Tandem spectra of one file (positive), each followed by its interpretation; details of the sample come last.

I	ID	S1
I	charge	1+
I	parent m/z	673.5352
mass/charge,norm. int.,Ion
329.2427,98,
367.2804,20,
389.2664,6,C25H38FS+
395.2914,2,
613.5090,6,
631.5110,2,
638.4767,2,
671.3893,1,
673.5314,100,C39H70FN6S+ (precursor)
Result: Formula only (level 4): C39H69FN6S, [M+H]+. Observed at 3.3 min.

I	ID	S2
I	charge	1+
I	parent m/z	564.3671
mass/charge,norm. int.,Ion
88.1154,2,
173.1432,3,
226.0468,4,
285.1625,4,
286.1692,2,
367.3335,6,C27H43+
413.2736,1,
423.3451,100,C26H47O4+
529.8729,6,
546.3819,2,
564.3637,69,C28H55NO8P+ (precursor)
Result: The ion is C28H55NO8P+. Observed at 3.7 min.

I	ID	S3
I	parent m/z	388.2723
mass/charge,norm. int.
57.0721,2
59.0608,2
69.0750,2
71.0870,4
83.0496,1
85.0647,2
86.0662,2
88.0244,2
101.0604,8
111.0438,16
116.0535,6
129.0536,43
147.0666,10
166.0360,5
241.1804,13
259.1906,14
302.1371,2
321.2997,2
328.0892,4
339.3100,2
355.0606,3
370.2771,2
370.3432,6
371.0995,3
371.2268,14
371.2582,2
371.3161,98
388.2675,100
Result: No annotation. Observed at 4.1 min.

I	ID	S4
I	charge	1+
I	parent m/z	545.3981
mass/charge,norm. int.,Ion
88.1130,1,
119.0834,1,
149.0720,5,
154.0918,1,
267.1333,4,
267.1771,2,
267.2798,1,
338.3040,20,C21H40NO2+
411.1830,2,
415.3350,100,C23H47N2O2S+
485.3129,6,
504.2272,4,
510.4166,8,
527.3859,58,C29H55N2O4S+ (loss of H2O)
545.4009,54,C29H57N2O5S+ (precursor)
Result: Likely formula C29H56N2O5S ([M+H]+, ion C29H57N2O5S+). Likely class: Fatty Acyls. Observed at 4.2 min.
Ranked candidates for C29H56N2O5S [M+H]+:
CCCCCCCCCCCCCCCCCC(=O)SCCNC(=O)CCNC(=O)C(O)C(C)(C)CO (in silico) 0.17
something else 0.83

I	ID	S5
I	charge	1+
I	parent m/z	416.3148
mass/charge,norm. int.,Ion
88.1119,14,
107.0487,7,C7H7O+
119.0843,6,
120.0856,6,
129.0542,2,C6H9O3+
135.0801,44,C9H11O+
147.1173,5,C11H15+
175.1104,4,
191.1436,21,C13H19O+
193.1221,15,C12H17O2+
247.2150,4,
249.1855,8,C16H25O2+
255.1951,5,C15H27O3+
287.1620,37,
339.2384,3,
343.1302,3,
343.2259,48,C22H31O3+ (loss of C4H11N)
381.3118,5,
381.3343,5,
381.3838,5,
398.2769,3,
398.2939,3,
398.3546,3,
399.2411,4,
399.2700,4,
399.2956,4,
399.3429,34,
416.3139,100,C26H42NO3+ (precursor)
Result: The ion is C26H42NO3+. Likely class: Benzene and substituted derivatives. Observed at 4.4 min.

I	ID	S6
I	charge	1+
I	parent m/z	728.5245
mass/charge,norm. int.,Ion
184.0720,16,C5H15NO4P+
219.1735,2,C15H23O+
313.2737,1,C19H37O3+
339.2881,1,
545.4376,1,
599.5021,17,C39H67O4+
669.4403,1,
710.5850,1,
711.4973,2,C40H72O8P+ (loss of NH3)
728.5216,100,C40H75NO8P+ (precursor)
Result: Lipid: PC 32:3 (C40H74NO8P, [M+H]+). Observed at 5.6 min.

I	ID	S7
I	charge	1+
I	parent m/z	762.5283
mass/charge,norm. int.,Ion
184.0723,2,
577.5186,100,C37H69O4+
621.4874,11,
704.5576,2,
762.5306,63,C40H77NO10P+ (precursor)
Result: Likely formula C40H76NO10P ([M+H]+, ion C40H77NO10P+). Observed at 5.9 min.

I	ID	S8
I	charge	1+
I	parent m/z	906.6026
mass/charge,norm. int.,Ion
184.0719,5,
341.3087,1,
629.5525,100,
889.5821,20,C47H86O13P+ (loss of NH3)
906.6035,79,C47H89NO13P+ (precursor)
Result: The ion is C47H89NO13P+. Likely class: Glycerophospholipids. Observed at 6.1 min.

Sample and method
Sample origin: Mus musculus
Study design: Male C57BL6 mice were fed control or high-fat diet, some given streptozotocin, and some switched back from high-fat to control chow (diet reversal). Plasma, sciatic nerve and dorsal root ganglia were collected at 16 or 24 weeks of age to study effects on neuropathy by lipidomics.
Time: 16 weeks of age
Strain: C57BL/6
Material: sciatic nerve
Treatment: control diet
Study: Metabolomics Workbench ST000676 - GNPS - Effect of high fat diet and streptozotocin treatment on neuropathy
